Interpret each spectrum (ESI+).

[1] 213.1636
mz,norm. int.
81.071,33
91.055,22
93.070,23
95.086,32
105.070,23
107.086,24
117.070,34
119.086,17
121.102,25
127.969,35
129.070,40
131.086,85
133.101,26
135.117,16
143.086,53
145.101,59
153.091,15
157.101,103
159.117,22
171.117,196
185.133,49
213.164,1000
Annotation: The ion is C16H21+. Retention 656 s.

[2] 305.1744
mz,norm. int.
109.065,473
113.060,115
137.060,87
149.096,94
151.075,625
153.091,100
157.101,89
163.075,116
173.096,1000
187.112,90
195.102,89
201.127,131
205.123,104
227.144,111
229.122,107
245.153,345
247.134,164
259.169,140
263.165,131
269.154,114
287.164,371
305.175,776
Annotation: The ion is C18H25O4+. Retention 539 s.

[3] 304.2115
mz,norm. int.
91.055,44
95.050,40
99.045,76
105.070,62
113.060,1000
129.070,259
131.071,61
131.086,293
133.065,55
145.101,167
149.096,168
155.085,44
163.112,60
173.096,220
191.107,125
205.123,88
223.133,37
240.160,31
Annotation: Level 4: C15H30NO5+. Retention 607 s.

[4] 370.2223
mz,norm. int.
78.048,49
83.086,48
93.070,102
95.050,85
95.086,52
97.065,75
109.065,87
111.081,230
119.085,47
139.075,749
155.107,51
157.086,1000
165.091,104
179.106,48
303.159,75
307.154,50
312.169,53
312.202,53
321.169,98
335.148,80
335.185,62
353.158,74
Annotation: Likely formula C19H28O6 ([M+NH4]+, ion C19H32NO6+). Retention 523 s.

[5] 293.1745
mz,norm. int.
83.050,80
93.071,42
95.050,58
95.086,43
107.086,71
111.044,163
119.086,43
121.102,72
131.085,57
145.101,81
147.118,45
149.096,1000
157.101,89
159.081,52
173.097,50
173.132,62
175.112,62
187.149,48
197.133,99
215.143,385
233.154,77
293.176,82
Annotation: The ion is C17H25O4+. Retention 604 s.

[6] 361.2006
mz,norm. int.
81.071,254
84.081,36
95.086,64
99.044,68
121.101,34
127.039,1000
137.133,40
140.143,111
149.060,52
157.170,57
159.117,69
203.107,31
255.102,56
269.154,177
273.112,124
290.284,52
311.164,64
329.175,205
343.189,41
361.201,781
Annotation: The ion is C21H29O5+. Retention 620 s.

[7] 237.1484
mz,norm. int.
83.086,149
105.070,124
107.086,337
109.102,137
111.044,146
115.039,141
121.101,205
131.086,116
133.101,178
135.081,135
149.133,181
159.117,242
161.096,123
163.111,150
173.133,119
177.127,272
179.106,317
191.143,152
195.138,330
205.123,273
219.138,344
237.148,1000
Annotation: Likely formula C14H20O3 ([M+H]+, ion C14H21O3+). Retention 603 s.

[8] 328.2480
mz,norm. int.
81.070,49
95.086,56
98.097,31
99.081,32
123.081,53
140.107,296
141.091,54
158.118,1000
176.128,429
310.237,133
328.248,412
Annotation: C18H33NO4, [M+H]+: CC(C)CC1NC(=O)CCCCCCCC(C)OC(=O)CC1O or an isomer (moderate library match). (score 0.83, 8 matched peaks). Retention 646 s.

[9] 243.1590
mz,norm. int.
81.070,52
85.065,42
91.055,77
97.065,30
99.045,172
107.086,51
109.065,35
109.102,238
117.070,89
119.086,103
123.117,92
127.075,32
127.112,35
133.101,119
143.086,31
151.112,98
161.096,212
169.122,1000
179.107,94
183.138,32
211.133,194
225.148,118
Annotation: Likely formula C13H22O4 ([M+H]+, ion C13H23O4+). Retention 549 s.

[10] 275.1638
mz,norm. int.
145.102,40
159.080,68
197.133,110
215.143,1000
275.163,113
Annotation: The ion is C17H23O3+. Retention 605 s.

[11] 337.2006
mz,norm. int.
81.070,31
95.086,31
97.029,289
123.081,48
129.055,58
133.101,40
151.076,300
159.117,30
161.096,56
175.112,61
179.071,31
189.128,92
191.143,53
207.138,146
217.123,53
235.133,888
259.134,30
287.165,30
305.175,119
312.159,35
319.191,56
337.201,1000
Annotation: The ion is C19H29O5+. Retention 550 s.

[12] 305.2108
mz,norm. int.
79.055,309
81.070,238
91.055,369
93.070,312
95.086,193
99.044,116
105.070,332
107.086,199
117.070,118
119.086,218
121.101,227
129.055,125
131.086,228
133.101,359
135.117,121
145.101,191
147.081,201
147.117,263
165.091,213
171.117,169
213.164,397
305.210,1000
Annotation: No annotation. Retention 656 s.

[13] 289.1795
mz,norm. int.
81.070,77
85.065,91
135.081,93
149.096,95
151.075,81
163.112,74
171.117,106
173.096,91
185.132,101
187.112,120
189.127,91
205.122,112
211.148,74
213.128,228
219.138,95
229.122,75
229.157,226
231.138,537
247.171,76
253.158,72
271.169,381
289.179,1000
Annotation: The ion is C18H25O3+. Retention 532 s.

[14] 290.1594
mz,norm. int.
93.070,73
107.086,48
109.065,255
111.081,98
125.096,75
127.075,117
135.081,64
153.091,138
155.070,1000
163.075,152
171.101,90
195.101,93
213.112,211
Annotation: Likely formula C13H20O6 ([M+NH4]+, ion C13H24NO6+). Retention 525 s.

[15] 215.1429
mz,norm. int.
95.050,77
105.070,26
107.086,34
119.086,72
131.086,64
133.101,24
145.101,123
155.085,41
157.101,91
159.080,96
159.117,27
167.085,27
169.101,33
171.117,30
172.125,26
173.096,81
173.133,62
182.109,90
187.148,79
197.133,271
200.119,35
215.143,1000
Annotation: The ion is C15H19O+. Class: Prenol lipids. Retention 604 s.

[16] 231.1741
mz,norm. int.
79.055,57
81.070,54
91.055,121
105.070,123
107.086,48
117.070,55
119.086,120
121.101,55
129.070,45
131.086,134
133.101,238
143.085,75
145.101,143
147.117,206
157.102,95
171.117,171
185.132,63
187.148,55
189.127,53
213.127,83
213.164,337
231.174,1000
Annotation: The ion is C16H23O+. Retention 654 s.

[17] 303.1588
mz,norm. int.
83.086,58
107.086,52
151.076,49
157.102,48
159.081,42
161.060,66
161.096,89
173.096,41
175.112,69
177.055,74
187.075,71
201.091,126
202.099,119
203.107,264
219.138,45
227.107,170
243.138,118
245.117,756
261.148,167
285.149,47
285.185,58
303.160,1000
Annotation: The ion is C18H23O4+. Retention 633 s.

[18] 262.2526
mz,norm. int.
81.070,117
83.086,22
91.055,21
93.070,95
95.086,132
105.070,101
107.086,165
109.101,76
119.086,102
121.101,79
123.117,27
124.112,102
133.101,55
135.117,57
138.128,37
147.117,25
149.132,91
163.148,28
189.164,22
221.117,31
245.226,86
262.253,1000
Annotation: The ion is C18H32N+. Retention 594 s.

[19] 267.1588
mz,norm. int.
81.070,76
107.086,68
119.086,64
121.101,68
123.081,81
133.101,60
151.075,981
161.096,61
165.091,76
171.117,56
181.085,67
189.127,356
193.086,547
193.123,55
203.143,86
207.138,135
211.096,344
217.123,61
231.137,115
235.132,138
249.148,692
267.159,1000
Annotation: Likely formula C15H22O4 ([M+H]+, ion C15H23O4+). Retention 511 s.

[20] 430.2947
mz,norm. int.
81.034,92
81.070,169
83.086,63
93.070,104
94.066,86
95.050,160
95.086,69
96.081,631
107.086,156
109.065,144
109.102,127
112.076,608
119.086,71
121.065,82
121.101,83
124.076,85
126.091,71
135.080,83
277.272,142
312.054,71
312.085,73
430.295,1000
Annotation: The ion is C26H40NO4+. Retention 530 s.

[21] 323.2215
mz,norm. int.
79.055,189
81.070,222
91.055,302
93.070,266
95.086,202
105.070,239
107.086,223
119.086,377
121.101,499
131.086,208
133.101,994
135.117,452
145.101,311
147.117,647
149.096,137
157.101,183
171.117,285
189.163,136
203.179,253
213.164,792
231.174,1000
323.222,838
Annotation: The ion is C19H31O4+. Retention 652 s.

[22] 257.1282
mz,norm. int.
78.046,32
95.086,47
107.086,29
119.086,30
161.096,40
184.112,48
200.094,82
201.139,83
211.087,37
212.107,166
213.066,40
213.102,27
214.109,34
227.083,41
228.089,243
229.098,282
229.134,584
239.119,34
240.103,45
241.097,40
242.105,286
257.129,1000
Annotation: The ion is C15H17N2O2+. Retention 542 s.

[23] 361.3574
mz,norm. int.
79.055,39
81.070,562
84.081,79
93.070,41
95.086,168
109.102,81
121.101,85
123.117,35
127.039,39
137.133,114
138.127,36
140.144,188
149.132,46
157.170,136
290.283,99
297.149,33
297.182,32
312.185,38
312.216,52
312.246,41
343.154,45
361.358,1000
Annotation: Likely formula C24H44N2 ([M+H]+, ion C24H45N2+). Retention 519 s.
Chance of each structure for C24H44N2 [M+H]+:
CC(C)=CCCC(C)=CCCC(C)=CCN(CC=C(C)C)CCCCN (in silico) 21%
not listed 79%

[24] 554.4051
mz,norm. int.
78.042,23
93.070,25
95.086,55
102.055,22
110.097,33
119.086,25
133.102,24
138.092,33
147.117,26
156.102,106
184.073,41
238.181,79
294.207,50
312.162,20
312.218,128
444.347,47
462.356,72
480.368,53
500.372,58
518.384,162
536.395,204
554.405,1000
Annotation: Likely formula C31H55NO7 ([M+H]+, ion C31H56NO7+). Retention 550 s.

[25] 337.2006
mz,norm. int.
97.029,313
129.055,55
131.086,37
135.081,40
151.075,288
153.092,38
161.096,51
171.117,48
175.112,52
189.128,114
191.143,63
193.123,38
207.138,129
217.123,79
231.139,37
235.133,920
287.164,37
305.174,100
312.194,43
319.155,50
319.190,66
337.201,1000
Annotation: The ion is C19H29O5+. Retention 529 s.

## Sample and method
Source given for the study: environmental samples
Instrument: Q Exactive
Preparation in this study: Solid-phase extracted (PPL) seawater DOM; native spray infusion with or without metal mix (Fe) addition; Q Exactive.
This injection: material: surface seawater DOM (PPL extract); treatment: metal mix added; setting: California Current Ecosystem surface seawater; method: native electrospray, Q Exactive
Study: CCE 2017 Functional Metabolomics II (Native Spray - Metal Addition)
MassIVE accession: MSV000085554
